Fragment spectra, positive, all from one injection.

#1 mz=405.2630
peaks = [(243.1381,32,"C16H19O2+ (loss of C8H18O3)"),(323.2361,92,"C23H31O+ (loss of CH6O4)"),(339.2341,36),(341.2453,31,"C23H33O2+ (loss of CH2O2 + H2O)"),(351.2339,36),(367.2275,24),(369.2404,57,"C24H33O3+ (loss of 2 H2O)"),(385.2477,23),(387.2533,100,"C24H35O4+ (loss of H2O)"),(403.2470,40)]
Which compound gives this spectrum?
Ion formula C24H37O5+; adduct and structure open. Likely class: Steroids and steroid derivatives. RT = 240 s

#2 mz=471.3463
peaks = [(133.1007,21,"C10H13+"),(187.1494,25),(201.1645,23,"C15H21+"),(203.1786,18,"C15H23+"),(407.3305,40,"C29H43O+ (loss of CH2O2 + H2O)"),(408.3361,17),(435.3243,29,"C30H43O2+ (loss of 2 H2O)"),(453.3383,100,"C30H45O3+ (loss of H2O)"),(454.3351,67),(455.3403,23)]
Annotation?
Ion C30H47O4+, likely [M+H]+ of C30H46O4; structure open. RT = 272 s

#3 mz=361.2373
peaks = [(119.0833,14),(239.1753,14),(269.1906,25,"C19H25O+ (loss of C3H8O3)"),(297.2224,80,"C21H29O+ (loss of CH2O2 + H2O)"),(298.2256,26),(315.2332,89,"C21H31O2+ (loss of CH2O2)"),(343.2269,100,"C22H31O3+ (loss of H2O)"),(344.1799,15),(344.2287,36),(361.2367,87,"C22H33O4+ precursor")]
What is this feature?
Ion C22H33O4+, likely [M+H]+ of C22H32O4; structure open. RT = 280 s.
Chance of each structure for C22H32O4 [M+H]+: CC(C(=O)O)C1CCC2C3CCC4CC5CCC4(C)C3(O5)C(=O)CC12C 10%; CC(=O)C1(O)CCC2C3CC=C4CC(OC=O)CCC4(C)C3CCC21C 3%; CC(=O)C1(C(=O)O)CCC2C3CC=C4CC(O)CCC4(C)C3CCC21C 3%; other 84%

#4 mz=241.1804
peaks = [(81.0701,3,"C6H9+ (loss of C8H16O3)"),(93.0697,3,"C7H9+ (loss of C7H16O3)"),(121.1012,3,"C9H13+ (loss of C5H12O3)"),(123.1164,3,"C9H15+ (loss of C5H10O3)"),(141.1281,23,"C9H17O+ (loss of C5H8O2)"),(142.1303,3),(177.1619,2),(181.1591,13,"C12H21O+ (loss of C2H4O2)"),(199.1699,2,"C12H23O2+ (loss of C2H2O)"),(241.1804,100,"C14H25O3+ precursor")]
Annotation?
Ion formula C14H25O3+; adduct and structure open. RT = 292 s

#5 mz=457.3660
peaks = [(123.1161,16,"C9H15+"),(147.1164,27,"C11H15+"),(161.1333,16),(177.1637,17,"C13H21+"),(217.1929,43),(235.1701,18,"C15H23O2+"),(243.2130,14),(439.3561,100,"C30H47O2+ (loss of H2O)"),(440.3586,57),(441.3743,15)]
What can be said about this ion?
Ion formula C30H49O3+; adduct and structure open. RT = 510 s.
Chance of each structure for C30H48O3 [M+H]+: Masticadienolic acid, CC(=CCCC(C)C1CCC2(C)C3=CCC4C(C)(C)C(O)CCC4(C)C3CCC12C)C(=O)O 20%; other 80%

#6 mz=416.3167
peaks = [(76.0398,29,"C2H6NO2+"),(131.0856,8,"C10H11+"),(135.1161,20,"C10H15+"),(149.1324,25,"C11H17+"),(172.0964,8,"C8H14NO3+"),(213.1638,8,"C16H21+"),(294.2090,8),(323.2744,28,"C24H35+ (loss of C2H7NO3)"),(341.2870,28),(416.3176,100,"C26H42NO3+ precursor")]
Best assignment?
Ion formula C26H42NO3+; adduct and structure open. Likely class: Steroids and steroid derivatives. RT = 622 s

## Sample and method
Organism: Homo sapiens
Mass spectrometer: maXis impact HD
Preparation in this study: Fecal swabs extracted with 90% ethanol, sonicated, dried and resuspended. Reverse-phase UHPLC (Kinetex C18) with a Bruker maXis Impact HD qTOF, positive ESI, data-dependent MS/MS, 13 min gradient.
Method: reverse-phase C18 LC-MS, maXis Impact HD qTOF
Extract: 90% ethanol-water
Material: stool (fecal swab)
Dataset: American Gut Phase 1 - Metabolomics
